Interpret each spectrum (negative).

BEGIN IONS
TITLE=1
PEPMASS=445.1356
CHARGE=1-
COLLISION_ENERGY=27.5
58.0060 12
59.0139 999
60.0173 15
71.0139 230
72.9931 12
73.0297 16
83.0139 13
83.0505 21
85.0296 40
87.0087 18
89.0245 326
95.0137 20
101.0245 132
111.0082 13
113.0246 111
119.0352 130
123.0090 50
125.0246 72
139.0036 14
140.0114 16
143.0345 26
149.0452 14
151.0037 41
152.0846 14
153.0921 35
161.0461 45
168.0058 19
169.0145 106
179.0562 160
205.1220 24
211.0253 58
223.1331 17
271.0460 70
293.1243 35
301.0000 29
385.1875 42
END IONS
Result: Ion C19H25O12-, likely [M-H]- of C19H26O12; structure open. Estimated probability 0.98.
Peaks:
- 271.0460 C11H11O8- (loss of C8H14O4)
- 211.0253 C9H7O6-
- 179.0562 C6H11O6-
- 169.0145 C7H5O5-
- 161.0461 C6H9O5-
- 125.0246 C6H5O3-
- 119.0352 C4H7O4-
- 113.0246 C5H5O3-
- 101.0245 C4H5O3-
- 89.0245 C3H5O3-
- 85.0296 C4H5O2-
- 71.0139 C3H3O2-
- 59.0139 C2H3O2-

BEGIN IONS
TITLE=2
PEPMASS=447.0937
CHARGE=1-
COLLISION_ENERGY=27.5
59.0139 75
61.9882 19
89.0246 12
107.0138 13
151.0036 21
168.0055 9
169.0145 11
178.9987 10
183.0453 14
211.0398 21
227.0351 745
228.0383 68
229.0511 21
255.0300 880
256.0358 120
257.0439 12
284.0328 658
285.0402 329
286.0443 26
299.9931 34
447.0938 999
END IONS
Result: Neutral formula C21H20O11 ([M-H]-); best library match Kaempferol-3-O-glucoside, SMILES O=c1c(OC2OC(CO)C(O)C(O)C2O)c(-c2ccc(O)cc2)oc2cc(O)cc(O)c12. Regioisomers cannot be ruled out by MS2. Compound class: Phenylpropanoids and polyketides / Flavonoids. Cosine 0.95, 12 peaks.
Peaks:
- 447.0938 precursor
- 285.0402 C15H9O6- (loss of C6H10O5)
- 284.0328 C15H8O6-•
- 229.0511 C13H9O4-
- 227.0351 C13H7O4-
- 211.0398 C13H7O3-
- 183.0453 C12H7O2-

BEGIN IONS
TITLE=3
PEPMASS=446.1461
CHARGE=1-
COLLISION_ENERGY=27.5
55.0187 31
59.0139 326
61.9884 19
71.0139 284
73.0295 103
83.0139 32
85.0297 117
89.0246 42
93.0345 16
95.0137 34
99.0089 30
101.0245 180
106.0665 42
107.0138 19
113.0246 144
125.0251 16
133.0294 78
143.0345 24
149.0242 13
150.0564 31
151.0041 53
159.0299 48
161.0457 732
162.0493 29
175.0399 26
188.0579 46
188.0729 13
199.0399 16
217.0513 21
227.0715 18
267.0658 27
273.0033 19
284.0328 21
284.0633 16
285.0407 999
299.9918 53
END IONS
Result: Ion C22H24NO9-, likely [M+HCOO]- of C21H23NO7; structure open. Estimated probability 0.83.
Peaks:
- 285.0407 C15H9O6- (loss of C7H15NO3)
- 161.0457 C6H9O5-
- 159.0299 C6H7O5-
- 133.0294 C8H5O2-
- 113.0246 C5H5O3-
- 106.0665 C7H8N-
- 101.0245 C4H5O3-
- 89.0246 C3H5O3-
- 85.0297 C4H5O2-
- 73.0295 C3H5O2-
- 71.0139 C3H3O2-
- 59.0139 C2H3O2-

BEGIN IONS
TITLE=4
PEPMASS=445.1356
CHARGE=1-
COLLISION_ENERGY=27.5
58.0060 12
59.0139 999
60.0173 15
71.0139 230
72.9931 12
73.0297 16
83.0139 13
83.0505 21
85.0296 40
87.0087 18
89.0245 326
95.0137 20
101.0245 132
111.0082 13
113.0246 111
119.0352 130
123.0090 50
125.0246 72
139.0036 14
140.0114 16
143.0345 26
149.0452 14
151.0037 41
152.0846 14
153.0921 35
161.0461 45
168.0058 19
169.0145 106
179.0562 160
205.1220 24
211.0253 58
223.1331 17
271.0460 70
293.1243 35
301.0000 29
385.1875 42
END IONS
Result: Ion C19H25O12-, likely [M-H]- of C19H26O12; structure open. Estimated probability 0.98.
Peaks:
- 271.0460 C11H11O8- (loss of C8H14O4)
- 211.0253 C9H7O6-
- 179.0562 C6H11O6-
- 169.0145 C7H5O5-
- 161.0461 C6H9O5-
- 125.0246 C6H5O3-
- 119.0352 C4H7O4-
- 113.0246 C5H5O3-
- 101.0245 C4H5O3-
- 89.0245 C3H5O3-
- 85.0296 C4H5O2-
- 71.0139 C3H3O2-
- 59.0139 C2H3O2-

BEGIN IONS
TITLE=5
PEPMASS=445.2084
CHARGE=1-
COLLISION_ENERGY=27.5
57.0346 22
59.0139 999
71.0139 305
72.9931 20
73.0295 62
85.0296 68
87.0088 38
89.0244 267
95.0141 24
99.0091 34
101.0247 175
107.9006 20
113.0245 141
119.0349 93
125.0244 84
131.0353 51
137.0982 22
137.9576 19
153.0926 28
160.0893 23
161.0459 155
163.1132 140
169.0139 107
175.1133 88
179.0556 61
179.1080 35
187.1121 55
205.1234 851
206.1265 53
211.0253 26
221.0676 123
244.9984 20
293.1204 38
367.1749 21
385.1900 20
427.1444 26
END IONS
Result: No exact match. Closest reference: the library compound, CC1=CC(=O)CC(C)(C)C1C=CC(CO)OC1OC(CO)C(O)C(O)C1O ([M+HCOO]- 431.1923), shifted by +14.0157 (+CH2). (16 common, 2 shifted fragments) Ion C21H33O10-, neutral C20H32O8. Treat the relationship as a lead only. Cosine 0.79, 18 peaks.
Peaks:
- 205.1234 C13H17O2-
- 179.1080 C11H15O2-
- 179.0556 C6H11O6-
- 161.0459 C6H9O5-
- 153.0926 C9H13O2-
- 131.0353 C5H7O4-
- 119.0349 C4H7O4-
- 113.0245 C5H5O3-
- 101.0247 C4H5O3-
- 95.0141 C5H3O2-
- 89.0244 C3H5O3-
- 87.0088 C3H3O3-
- 85.0296 C4H5O2-
- 73.0295 C3H5O2-
- 71.0139 C3H3O2-
- 59.0139 C2H3O2-

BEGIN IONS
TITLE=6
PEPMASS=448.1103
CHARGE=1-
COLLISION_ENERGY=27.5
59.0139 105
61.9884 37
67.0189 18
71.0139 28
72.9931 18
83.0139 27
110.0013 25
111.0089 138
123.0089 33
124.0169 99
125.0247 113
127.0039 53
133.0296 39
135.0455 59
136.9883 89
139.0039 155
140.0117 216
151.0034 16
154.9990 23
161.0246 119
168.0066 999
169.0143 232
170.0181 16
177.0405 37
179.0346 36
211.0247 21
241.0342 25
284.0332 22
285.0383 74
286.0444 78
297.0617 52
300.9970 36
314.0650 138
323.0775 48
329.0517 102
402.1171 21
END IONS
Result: Ion C17H22NO13-; neutral C17H23NO13, RDBE 7; structure open.
Peaks:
- 329.0517 C13H13O10- (loss of C4H9NO3)
- 323.0775 C15H15O8- (loss of C2H7NO5)
- 314.0650 C13H14O9-•
- 297.0617 C13H13O8- (loss of C4H9NO5)
- 169.0143 C7H5O5-
- 168.0066 C7H4O5-•
- 161.0246 C9H5O3-
- 140.0117 C6H4O4-•
- 135.0455 C8H7O2-
- 127.0039 C5H3O4-
- 125.0247 C6H5O3-
- 111.0089 C5H3O3-
- 59.0139 C2H3O2-

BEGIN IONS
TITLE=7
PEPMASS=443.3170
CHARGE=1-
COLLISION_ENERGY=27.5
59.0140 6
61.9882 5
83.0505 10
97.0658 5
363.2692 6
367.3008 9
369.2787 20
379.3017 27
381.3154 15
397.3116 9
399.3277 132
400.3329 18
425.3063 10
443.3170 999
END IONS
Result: Composition C28H43O4-; not identified further. Estimated probability 1.00.
Peaks:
- 443.3170 precursor
- 425.3063 C28H41O3- (loss of H2O)
- 399.3277 C27H43O2- (loss of CO2)
- 397.3116 C27H41O2- (loss of CH2O2)
- 379.3017 C27H39O- (loss of CH2O2 + H2O)
- 367.3008 C26H39O- (loss of C2H4O3)
- 363.2692 C26H35O- (loss of C2H8O3)
- 83.0505 C5H7O-
- 59.0140 C2H3O2-

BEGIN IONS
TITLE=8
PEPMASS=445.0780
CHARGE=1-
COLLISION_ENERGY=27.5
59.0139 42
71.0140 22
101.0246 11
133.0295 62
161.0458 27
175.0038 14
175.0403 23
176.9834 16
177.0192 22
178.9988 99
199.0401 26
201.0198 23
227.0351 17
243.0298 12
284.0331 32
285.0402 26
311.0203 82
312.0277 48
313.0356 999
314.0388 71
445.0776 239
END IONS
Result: Ion C21H17O11-, likely [M-H]- of C21H18O11; structure open. Estimated probability 1.00.
Peaks:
- 445.0776 precursor
- 313.0356 C16H9O7- (loss of C5H8O4)
- 133.0295 C8H5O2-
- 59.0139 C2H3O2-

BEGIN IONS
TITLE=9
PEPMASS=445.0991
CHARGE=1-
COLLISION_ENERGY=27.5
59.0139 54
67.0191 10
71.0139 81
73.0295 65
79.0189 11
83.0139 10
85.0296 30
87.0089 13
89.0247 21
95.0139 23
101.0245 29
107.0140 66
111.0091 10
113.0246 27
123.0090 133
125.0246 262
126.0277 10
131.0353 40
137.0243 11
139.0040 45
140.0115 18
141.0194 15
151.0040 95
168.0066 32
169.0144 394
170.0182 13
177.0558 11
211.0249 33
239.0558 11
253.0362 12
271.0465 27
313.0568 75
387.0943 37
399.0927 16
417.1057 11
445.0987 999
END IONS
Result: Ion C18H21O13-, likely [M-H]- of C18H22O13; structure open. Estimated probability 0.98.
Peaks:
- 445.0987 precursor
- 387.0943 C16H19O11- (loss of C2H2O2)
- 313.0568 C13H13O9- (loss of C5H8O4)
- 271.0465 C11H11O8- (loss of C7H10O5)
- 211.0249 C9H7O6-
- 169.0144 C7H5O5-
- 131.0353 C5H7O4-
- 125.0246 C6H5O3-
- 113.0246 C5H5O3-
- 101.0245 C4H5O3-
- 95.0139 C5H3O2-
- 89.0247 C3H5O3-
- 85.0296 C4H5O2-
- 73.0295 C3H5O2-
- 71.0139 C3H3O2-
- 59.0139 C2H3O2-

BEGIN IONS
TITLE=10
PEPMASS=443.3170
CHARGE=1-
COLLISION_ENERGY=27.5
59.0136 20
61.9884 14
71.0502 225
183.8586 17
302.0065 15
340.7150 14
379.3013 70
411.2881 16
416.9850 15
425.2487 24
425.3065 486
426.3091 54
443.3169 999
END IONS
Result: Composition C28H43O4-; not identified further. Estimated probability 1.00.
Peaks:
- 443.3169 precursor
- 425.3065 C28H41O3- (loss of H2O)
- 379.3013 C27H39O- (loss of CH2O2 + H2O)
- 71.0502 C4H7O-
- 59.0136 C2H3O2-

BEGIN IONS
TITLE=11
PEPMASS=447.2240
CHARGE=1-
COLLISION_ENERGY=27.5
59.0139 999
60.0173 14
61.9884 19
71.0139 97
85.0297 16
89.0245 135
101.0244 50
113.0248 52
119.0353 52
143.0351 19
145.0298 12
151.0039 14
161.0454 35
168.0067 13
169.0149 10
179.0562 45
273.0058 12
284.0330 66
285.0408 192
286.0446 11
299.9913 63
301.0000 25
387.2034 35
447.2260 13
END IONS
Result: Composition C21H35O10-; not identified further. Likely class: Prenol lipids. Estimated probability 1.00.
Peaks:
- 447.2260 precursor
- 179.0562 C6H11O6-
- 119.0353 C4H7O4-
- 113.0248 C5H5O3-
- 101.0244 C4H5O3-
- 89.0245 C3H5O3-
- 71.0139 C3H3O2-
- 59.0139 C2H3O2-

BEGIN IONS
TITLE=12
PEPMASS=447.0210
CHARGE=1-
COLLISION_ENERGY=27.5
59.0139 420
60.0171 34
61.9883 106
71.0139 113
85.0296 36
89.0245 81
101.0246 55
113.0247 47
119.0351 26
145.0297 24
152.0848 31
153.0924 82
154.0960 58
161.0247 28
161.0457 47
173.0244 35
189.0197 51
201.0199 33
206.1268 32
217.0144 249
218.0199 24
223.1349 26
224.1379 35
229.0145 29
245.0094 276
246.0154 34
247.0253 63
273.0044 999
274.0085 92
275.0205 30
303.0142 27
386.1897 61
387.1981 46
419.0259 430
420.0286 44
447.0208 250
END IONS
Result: Composition C19H11O13-; not identified further. Estimated probability 0.95.
Peaks:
- 447.0208 precursor
- 419.0259 C18H11O12- (loss of CO)
- 247.0253 C12H7O6- (loss of C7H4O7)
- 71.0139 C3H3O2-

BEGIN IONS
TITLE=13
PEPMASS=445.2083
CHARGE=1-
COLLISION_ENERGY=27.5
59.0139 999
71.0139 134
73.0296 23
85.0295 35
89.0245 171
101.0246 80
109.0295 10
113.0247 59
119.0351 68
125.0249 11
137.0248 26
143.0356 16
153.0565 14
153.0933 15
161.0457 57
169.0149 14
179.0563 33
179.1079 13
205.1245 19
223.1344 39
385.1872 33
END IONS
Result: Ion C21H33O10-, likely [M-H]- of C21H34O10; structure open. Likely class: Prenol lipids. Estimated probability 0.72.
Possible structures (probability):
- 5% CC(C=CC1(O)C(C)(C)CC(OC2OC(CO)C(O)C(O)C2O)CC1(C)O)=CC(=O)O as [M-H]-
- 4% CC(=O)C=CC=C1C(C)(C)CC(OC2OC(CO)C(O)C(O)C2O)CC1(C)O as [M+HCOO]-
- 3% CC(=CCC(COC1OC(CO)C(O)C(O)C1O)C(C)C(=O)O)CC1CC(C)C(=O)O1 as [M-H]-
- 88% none of these
Peaks:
- 161.0457 C6H9O5-
- 119.0351 C4H7O4-
- 113.0247 C5H5O3-
- 101.0246 C4H5O3-
- 89.0245 C3H5O3-
- 71.0139 C3H3O2-
- 59.0139 C2H3O2-

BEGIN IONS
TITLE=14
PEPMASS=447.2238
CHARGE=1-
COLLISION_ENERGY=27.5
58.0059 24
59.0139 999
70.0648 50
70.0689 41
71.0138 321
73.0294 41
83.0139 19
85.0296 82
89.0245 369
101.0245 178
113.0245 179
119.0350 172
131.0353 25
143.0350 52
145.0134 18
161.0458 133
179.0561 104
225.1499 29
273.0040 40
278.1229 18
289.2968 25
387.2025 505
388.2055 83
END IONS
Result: Composition C21H35O10-; not identified further. Likely class: Prenol lipids. Estimated probability 1.00.
Peaks:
- 387.2025 C19H31O8- (loss of C2H4O2)
- 179.0561 C6H11O6-
- 161.0458 C6H9O5-
- 143.0350 C6H7O4-
- 119.0350 C4H7O4-
- 113.0245 C5H5O3-
- 101.0245 C4H5O3-
- 89.0245 C3H5O3-
- 85.0296 C4H5O2-
- 73.0294 C3H5O2-
- 71.0138 C3H3O2-
- 59.0139 C2H3O2-

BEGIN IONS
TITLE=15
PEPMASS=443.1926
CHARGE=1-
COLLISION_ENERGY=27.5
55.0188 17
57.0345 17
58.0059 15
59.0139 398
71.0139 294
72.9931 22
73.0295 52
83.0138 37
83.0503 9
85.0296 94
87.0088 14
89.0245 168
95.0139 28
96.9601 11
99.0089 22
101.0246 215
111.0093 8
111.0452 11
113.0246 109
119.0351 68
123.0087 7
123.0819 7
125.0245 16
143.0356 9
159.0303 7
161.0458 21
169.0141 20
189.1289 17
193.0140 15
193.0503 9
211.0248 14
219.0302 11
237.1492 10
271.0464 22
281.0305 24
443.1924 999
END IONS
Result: Ion C21H31O10-, likely [M-H]- of C21H32O10; structure open. Likely class: Prenol lipids. Estimated probability 0.98.
Possible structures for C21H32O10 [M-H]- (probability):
- 16% dihydrophaseic acid 4-O-glucoside, CC(C=CC1(O)C2(C)COC1(C)CC(OC1OC(CO)C(O)C(O)C1O)C2)=CC(=O)O
- 84% none of these
Peaks:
- 443.1924 precursor
- 271.0464 C11H11O8- (loss of C10H20O2)
- 189.1289 C13H17O-
- 169.0141 C7H5O5-
- 161.0458 C6H9O5-
- 125.0245 C6H5O3-
- 119.0351 C4H7O4-
- 113.0246 C5H5O3-
- 101.0246 C4H5O3-
- 99.0089 C4H3O3-
- 95.0139 C5H3O2-
- 89.0245 C3H5O3-
- 85.0296 C4H5O2-
- 83.0138 C4H3O2-
- 73.0295 C3H5O2-
- 72.9931 C2HO3-
- 71.0139 C3H3O2-
- 59.0139 C2H3O2-
- 57.0345 C3H5O-
- 55.0188 C3H3O-

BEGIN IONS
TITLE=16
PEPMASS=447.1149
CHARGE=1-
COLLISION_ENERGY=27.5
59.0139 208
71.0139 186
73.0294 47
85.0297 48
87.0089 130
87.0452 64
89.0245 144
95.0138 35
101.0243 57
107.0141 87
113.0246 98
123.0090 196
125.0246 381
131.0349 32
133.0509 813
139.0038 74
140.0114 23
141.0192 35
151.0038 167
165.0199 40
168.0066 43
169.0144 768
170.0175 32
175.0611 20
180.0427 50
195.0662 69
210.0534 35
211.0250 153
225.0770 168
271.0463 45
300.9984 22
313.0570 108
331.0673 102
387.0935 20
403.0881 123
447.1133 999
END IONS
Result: Ion C18H23O13-, likely [M-H]- of C18H24O13; structure open. Estimated probability 0.99.
Peaks:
- 447.1133 precursor
- 403.0881 C16H19O12- (loss of C2H4O)
- 331.0673 C13H15O10- (loss of C5H8O3)
- 313.0570 C13H13O9- (loss of C5H10O4)
- 271.0463 C11H11O8- (loss of C7H12O5)
- 225.0770 C11H13O5-
- 211.0250 C9H7O6-
- 195.0662 C10H11O4-
- 169.0144 C7H5O5-
- 165.0199 C8H5O4-
- 141.0192 C6H5O4-
- 133.0509 C5H9O4-
- 125.0246 C6H5O3-
- 113.0246 C5H5O3-
- 101.0243 C4H5O3-
- 95.0138 C5H3O2-
- 89.0245 C3H5O3-
- 87.0452 C4H7O2-
- 87.0089 C3H3O3-
- 85.0297 C4H5O2-
- 73.0294 C3H5O2-
- 71.0139 C3H3O2-
- 59.0139 C2H3O2-

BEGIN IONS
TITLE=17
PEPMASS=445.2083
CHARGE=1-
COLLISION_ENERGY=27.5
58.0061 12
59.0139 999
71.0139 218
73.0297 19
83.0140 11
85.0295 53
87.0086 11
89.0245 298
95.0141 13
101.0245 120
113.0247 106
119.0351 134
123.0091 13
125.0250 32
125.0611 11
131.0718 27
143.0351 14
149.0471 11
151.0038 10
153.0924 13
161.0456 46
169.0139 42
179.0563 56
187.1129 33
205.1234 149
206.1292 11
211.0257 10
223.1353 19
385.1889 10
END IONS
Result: Ion C21H33O10-, likely [M-H]- of C21H34O10; structure open. Likely class: Prenol lipids. Estimated probability 0.71.
Possible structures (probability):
- 5% CC(C=CC1(O)C(C)(C)CC(OC2OC(CO)C(O)C(O)C2O)CC1(C)O)=CC(=O)O as [M-H]-
- 4% CC(=O)C=CC=C1C(C)(C)CC(OC2OC(CO)C(O)C(O)C2O)CC1(C)O as [M+HCOO]-
- 3% CC(=CCC(COC1OC(CO)C(O)C(O)C1O)C(C)C(=O)O)CC1CC(C)C(=O)O1 as [M-H]-
- 88% none of these
Peaks:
- 205.1234 C13H17O2-
- 179.0563 C6H11O6-
- 169.0139 C7H5O5-
- 161.0456 C6H9O5-
- 119.0351 C4H7O4-
- 113.0247 C5H5O3-
- 101.0245 C4H5O3-
- 89.0245 C3H5O3-
- 85.0295 C4H5O2-
- 71.0139 C3H3O2-
- 59.0139 C2H3O2-

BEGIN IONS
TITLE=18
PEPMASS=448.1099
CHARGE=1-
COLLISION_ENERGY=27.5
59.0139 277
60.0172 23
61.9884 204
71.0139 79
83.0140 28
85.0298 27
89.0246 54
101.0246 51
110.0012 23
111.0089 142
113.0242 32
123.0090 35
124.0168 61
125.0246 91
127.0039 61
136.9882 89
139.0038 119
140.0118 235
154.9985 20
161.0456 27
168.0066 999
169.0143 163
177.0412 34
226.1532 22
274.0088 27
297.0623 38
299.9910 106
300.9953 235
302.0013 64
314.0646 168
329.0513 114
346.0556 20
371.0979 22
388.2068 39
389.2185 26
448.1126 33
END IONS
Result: Precursor ion composition C17H22NO13-; no structure assigned.
Peaks:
- 448.1126 precursor
- 329.0513 C13H13O10- (loss of C4H9NO3)
- 314.0646 C13H14O9-•
- 169.0143 C7H5O5-
- 168.0066 C7H4O5-•
- 140.0118 C6H4O4-•
- 127.0039 C5H3O4-
- 125.0246 C6H5O3-
- 111.0089 C5H3O3-
- 101.0246 C4H5O3-
- 89.0246 C3H5O3-
- 71.0139 C3H3O2-
- 59.0139 C2H3O2-

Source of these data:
Source given for the study: Punica granatum
Acquired on: Q Exactive
Project: Reference metabolome of Punica granatum, several tissues, redundant spectra removed
